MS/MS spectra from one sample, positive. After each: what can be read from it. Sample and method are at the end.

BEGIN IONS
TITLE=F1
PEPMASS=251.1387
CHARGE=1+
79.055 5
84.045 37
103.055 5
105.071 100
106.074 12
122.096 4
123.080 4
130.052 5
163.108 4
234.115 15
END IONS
Likely formula C13H18N2O3 ([M+H]+, ion C13H19N2O3+). Class: Carboxylic acids and derivatives. tR 2.2 min.
Annotated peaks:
- 234.115: C13H16NO3+ (loss of NH3)
- 130.052: C5H8NO3+
- 105.071: C8H9+
- 103.055: C8H7+
- 84.045: C4H6NO+
- 79.055: C6H7+
Candidates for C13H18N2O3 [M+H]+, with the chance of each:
- 2-amino-5-oxo-5-(2-phenylethylamino)pentanoic acid, NC(CCC(=O)NCCc1ccccc1)C(=O)O (in silico), p=0.23
- something else, p=0.77

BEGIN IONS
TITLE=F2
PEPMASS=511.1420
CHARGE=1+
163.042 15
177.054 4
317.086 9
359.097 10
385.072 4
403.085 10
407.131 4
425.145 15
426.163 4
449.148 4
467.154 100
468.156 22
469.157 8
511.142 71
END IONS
Likely formula C21H28O13 ([M+Na]+, ion C21H28NaO13+). tR 3.7 min.
Annotated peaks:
- 511.142: precursor
- 467.154: C20H28NaO11+ (loss of CO2)
- 425.145: C18H26NaO10+ (loss of C3H2O3)
- 403.085: C14H20NaO12+
- 177.054: C8H10NaO3+
- 163.042: C9H7O3+

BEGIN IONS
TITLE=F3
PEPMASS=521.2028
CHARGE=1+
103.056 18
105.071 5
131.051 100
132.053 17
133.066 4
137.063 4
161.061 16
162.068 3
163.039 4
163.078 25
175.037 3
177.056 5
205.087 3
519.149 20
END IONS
Composition C26H33O11+; not identified further. tR 3.4 min.
Annotated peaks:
- 177.056: C10H9O3+
- 163.078: C10H11O2+
- 163.039: C9H7O3+
- 161.061: C10H9O2+
- 137.063: C8H9O2+
- 133.066: C9H9O+
- 131.051: C9H7O+
- 105.071: C8H9+
- 103.056: C8H7+

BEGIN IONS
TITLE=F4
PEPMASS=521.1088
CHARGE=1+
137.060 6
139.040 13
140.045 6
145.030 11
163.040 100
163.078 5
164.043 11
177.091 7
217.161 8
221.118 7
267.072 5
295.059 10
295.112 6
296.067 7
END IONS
Composition C25H22NaO11+; not identified further. Another ion of the same compound would help confirm this. tR 4.0 min.
Annotated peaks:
- 295.059: C15H12NaO5+
- 163.078: C10H11O2+
- 145.030: C9H5O2+
- 139.040: C7H7O3+

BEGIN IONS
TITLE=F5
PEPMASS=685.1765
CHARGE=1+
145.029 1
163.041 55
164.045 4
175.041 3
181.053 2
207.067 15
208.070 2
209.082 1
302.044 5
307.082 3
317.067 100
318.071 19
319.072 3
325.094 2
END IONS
Composition C33H33O16+; not identified further. Class: Flavonoids. tR 4.4 min.
Annotated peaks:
- 317.067: C16H13O7+
- 207.067: C11H11O4+
- 163.041: C9H7O3+

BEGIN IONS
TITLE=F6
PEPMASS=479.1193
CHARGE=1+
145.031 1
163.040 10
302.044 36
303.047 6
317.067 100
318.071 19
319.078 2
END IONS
Composition C22H23O12+; not identified further. Class: Flavonoids. tR 4.0 min.
Annotated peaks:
- 317.067: C16H13O7+
- 163.040: C9H7O3+

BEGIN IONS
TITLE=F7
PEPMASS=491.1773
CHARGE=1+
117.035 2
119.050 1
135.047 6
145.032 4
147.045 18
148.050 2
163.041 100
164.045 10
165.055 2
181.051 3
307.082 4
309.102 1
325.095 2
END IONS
Likely formula C21H30O13 ([M+H]+, ion C21H31O13+). tR 2.9 min.
Annotated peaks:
- 163.041: C9H7O3+
- 147.045: C9H7O2+
- 145.032: C9H5O2+
- 135.047: C8H7O2+
Candidates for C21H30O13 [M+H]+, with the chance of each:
- CC(O)C(O)C(O)C(O)COC1OC(COC(=O)C=Cc2ccc(O)c(O)c2)C(O)C(O)C1O, p=0.45
- something else, p=0.55

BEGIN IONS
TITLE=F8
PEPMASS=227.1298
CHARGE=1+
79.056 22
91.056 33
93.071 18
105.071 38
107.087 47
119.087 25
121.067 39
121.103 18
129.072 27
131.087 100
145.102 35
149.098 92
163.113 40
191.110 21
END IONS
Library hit: 12-hydroxyjasmonic acid; C12H18O4; [M+H]+; O=C(O)CC1CCC(=O)C1CC=CCCO. tR 3.2 min.
Annotated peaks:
- 191.110: C12H15O2+ (loss of 2 H2O)
- 163.113: C11H15O+ (loss of CH2O2 + H2O)
- 149.098: C10H13O+ (loss of C2H6O3)
- 145.102: C11H13+ (loss of CH6O4)
- 131.087: C10H11+ (loss of C2H8O4)
- 129.072: C10H9+ (loss of C2H10O4)
- 121.103: C9H13+
- 121.067: C8H9O+
- 119.087: C9H11+
- 107.087: C8H11+
- 105.071: C8H9+
- 93.071: C7H9+
- 91.056: C7H7+
- 79.056: C6H7+

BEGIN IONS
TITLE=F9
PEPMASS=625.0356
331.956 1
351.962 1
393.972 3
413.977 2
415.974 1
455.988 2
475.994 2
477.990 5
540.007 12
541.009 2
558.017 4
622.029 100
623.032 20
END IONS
Unknown. tR 2.4 min.

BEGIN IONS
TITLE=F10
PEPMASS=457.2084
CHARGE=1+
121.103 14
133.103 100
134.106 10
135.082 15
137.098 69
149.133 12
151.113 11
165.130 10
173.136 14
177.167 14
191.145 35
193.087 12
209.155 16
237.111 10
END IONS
Likely formula C22H32O10 ([M+H]+, ion C22H33O10+). Class: Fatty Acyls. tR 4.2 min.
Annotated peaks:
- 209.155: C13H21O2+
- 193.087: C11H13O3+
- 191.145: C13H19O+
- 177.167: C13H21+
- 173.136: C13H17+
- 165.130: C11H17O+
- 151.113: C10H15O+
- 149.133: C11H17+
- 137.098: C9H13O+
- 135.082: C9H11O+
- 133.103: C10H13+
- 121.103: C9H13+
Candidates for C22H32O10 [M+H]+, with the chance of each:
- CC1=CC(=O)CC(C)(C)C1C=CC(C)OC1OC(COC(=O)CC(=O)O)C(O)C(O)C1O (in silico), p=0.19
- something else, p=0.81

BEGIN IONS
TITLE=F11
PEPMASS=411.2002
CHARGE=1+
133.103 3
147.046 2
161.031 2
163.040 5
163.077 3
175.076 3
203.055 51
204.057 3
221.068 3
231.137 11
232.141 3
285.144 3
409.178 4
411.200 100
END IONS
Likely formula C19H32O8 ([M+Na]+, ion C19H32NaO8+). tR 3.7 min.
Annotated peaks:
- 411.200: precursor
- 231.137: C13H20NaO2+
- 147.046: C9H7O2+
- 133.103: C10H13+

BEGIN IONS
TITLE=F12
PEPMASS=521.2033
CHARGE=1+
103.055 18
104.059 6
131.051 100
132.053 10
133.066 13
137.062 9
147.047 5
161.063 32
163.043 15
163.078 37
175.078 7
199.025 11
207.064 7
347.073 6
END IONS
Composition C26H33O11+; not identified further. tR 3.3 min.
Annotated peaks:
- 199.025: C8H7O6+
- 175.078: C11H11O2+
- 163.078: C10H11O2+
- 163.043: C9H7O3+
- 161.063: C10H9O2+
- 147.047: C9H7O2+
- 137.062: C8H9O2+
- 133.066: C9H9O+
- 131.051: C9H7O+
- 103.055: C8H7+

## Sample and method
Source given for the study: food metagenome
Acquired on: maXis
Preparation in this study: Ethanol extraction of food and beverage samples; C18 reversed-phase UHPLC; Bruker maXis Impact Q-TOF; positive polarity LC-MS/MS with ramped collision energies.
Extract: ethanol
Material: food and beverage
Method: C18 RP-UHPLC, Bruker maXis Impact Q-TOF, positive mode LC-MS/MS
Title: Global Foodomics dataset 3500
